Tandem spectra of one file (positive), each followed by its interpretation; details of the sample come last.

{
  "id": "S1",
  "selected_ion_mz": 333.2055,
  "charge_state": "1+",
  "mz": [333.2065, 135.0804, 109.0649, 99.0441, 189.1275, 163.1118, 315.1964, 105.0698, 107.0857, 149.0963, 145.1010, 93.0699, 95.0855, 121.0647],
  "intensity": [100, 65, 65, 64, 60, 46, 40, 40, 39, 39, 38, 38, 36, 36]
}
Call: Composition C20H29O4+; not identified further. Elutes at 226 s.
Peak formulas, by exact mass: 93.0699 C7H9+; 95.0855 C7H11+; 99.0441 C5H7O2+; 105.0698 C8H9+; 107.0857 C8H11+; 109.0649 C7H9O+; 121.0647 C8H9O+; 145.1010 C11H13+; 149.0963 C10H13O+; 163.1118 C11H15O+; 189.1275 C13H17O+; 315.1964 C20H27O3+; 333.2065 C20H29O4+ precursor

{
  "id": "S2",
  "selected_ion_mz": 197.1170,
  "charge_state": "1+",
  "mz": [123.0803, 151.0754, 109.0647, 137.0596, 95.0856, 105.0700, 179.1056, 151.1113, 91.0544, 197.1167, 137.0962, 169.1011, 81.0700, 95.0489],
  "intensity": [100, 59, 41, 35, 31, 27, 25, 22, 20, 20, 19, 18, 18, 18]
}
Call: Composition C11H17O3+; not identified further. Elutes at 221 s.
Peak formulas, by exact mass: 81.0700 C6H9+; 91.0544 C7H7+; 95.0489 C6H7O+; 95.0856 C7H11+; 105.0700 C8H9+; 109.0647 C7H9O+; 137.0596 C8H9O2+; 137.0962 C9H13O+; 151.0754 C9H11O2+; 151.1113 C10H15O+; 179.1056 C11H15O2+; 197.1167 C11H17O3+ precursor

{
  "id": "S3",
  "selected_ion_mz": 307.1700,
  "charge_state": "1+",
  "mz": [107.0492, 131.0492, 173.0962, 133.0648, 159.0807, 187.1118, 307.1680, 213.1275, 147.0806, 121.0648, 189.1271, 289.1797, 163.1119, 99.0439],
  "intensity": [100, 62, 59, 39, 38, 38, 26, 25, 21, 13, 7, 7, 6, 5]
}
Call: Composition C21H23O2+; not identified further. Elutes at 228 s.
Peak formulas, by exact mass: 99.0439 C5H7O2+; 107.0492 C7H7O+; 121.0648 C8H9O+; 131.0492 C9H7O+; 133.0648 C9H9O+; 147.0806 C10H11O+; 159.0807 C11H11O+; 163.1119 C11H15O+; 173.0962 C12H13O+; 187.1118 C13H15O+; 189.1271 C13H17O+; 213.1275 C15H17O+; 307.1680 C21H23O2+ precursor

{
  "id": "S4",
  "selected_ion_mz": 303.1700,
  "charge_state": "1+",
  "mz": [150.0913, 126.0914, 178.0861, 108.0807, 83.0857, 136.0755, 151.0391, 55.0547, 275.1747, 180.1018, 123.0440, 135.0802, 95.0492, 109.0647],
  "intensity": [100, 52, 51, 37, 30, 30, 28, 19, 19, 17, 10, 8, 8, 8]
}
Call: Composition C17H23N2O3+; not identified further. Elutes at 220 s.
Peak formulas, by exact mass: 55.0547 C4H7+; 83.0857 C6H11+; 95.0492 C6H7O+; 108.0807 C7H10N+; 109.0647 C7H9O+; 123.0440 C7H7O2+; 126.0914 C7H12NO+; 136.0755 C8H10NO+; 150.0913 C9H12NO+; 151.0391 C8H7O3+; 178.0861 C10H12NO2+; 180.1018 C10H14NO2+; 275.1747 C16H23N2O2+

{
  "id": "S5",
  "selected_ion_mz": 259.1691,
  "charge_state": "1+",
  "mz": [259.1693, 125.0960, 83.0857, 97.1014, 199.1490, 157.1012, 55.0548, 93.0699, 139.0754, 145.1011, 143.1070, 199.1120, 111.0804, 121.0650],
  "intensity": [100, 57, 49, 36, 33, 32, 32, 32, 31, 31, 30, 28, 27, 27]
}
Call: Composition C17H23O2+; not identified further. Elutes at 227 s.
Peak formulas, by exact mass: 55.0548 C4H7+; 83.0857 C6H11+; 93.0699 C7H9+; 97.1014 C7H13+; 111.0804 C7H11O+; 121.0650 C8H9O+; 125.0960 C8H13O+; 139.0754 C8H11O2+; 143.1070 C8H15O2+; 145.1011 C11H13+; 157.1012 C12H13+; 199.1120 C14H15O+; 199.1490 C15H19+; 259.1693 C17H23O2+ precursor

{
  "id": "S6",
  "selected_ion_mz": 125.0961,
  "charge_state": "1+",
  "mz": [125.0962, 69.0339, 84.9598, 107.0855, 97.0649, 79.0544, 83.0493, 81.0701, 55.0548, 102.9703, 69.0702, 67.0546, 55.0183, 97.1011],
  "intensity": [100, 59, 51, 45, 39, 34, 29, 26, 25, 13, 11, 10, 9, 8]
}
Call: Composition C8H13O+; not identified further. May be an in-source fragment. Co-elutes with S5, which gives this ion as a fragment: possibly formed in the source. Elutes at 225 s.
Peak formulas, by exact mass: 55.0183 C3H3O+; 55.0548 C4H7+; 67.0546 C5H7+; 69.0339 C4H5O+; 69.0702 C5H9+; 79.0544 C6H7+; 81.0701 C6H9+; 83.0493 C5H7O+; 97.0649 C6H9O+; 97.1011 C7H13+; 107.0855 C8H11+; 125.0962 C8H13O+ precursor

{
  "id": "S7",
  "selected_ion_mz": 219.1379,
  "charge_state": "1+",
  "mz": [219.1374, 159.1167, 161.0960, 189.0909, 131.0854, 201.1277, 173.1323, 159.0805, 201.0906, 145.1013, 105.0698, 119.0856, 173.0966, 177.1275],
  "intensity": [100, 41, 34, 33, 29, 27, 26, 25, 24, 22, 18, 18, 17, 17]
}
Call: Composition C14H19O2+; not identified further. Elutes at 220 s.
Peak formulas, by exact mass: 105.0698 C8H9+; 119.0856 C9H11+; 131.0854 C10H11+; 145.1013 C11H13+; 159.0805 C11H11O+; 159.1167 C12H15+; 161.0960 C11H13O+; 173.0966 C12H13O+; 173.1323 C13H17+; 177.1275 C12H17O+; 189.0909 C12H13O2+; 201.1277 C14H17O+; 219.1374 C14H19O2+ precursor

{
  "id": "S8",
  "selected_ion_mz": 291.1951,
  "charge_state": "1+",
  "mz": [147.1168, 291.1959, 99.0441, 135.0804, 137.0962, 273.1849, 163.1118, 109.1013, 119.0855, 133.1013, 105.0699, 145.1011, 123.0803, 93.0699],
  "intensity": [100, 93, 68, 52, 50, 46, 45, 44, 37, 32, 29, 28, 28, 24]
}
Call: Likely formula C18H26O3 ([M+H]+, ion C18H27O3+). Elutes at 224 s.
Peak formulas, by exact mass: 93.0699 C7H9+; 99.0441 C5H7O2+; 105.0699 C8H9+; 109.1013 C8H13+; 119.0855 C9H11+; 133.1013 C10H13+; 137.0962 C9H13O+; 145.1011 C11H13+; 147.1168 C11H15+; 163.1118 C11H15O+; 273.1849 C18H25O2+; 291.1959 C18H27O3+ precursor

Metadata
Sample origin: Homo sapiens
Mass spectrometer: Q Exactive
Treatment: sleep restriction/sleep loss
Time: visit 1
Material: stool
Method: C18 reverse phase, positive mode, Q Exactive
Extract: ethanol-water (9:1)
Dataset: ONR Primary - Stool
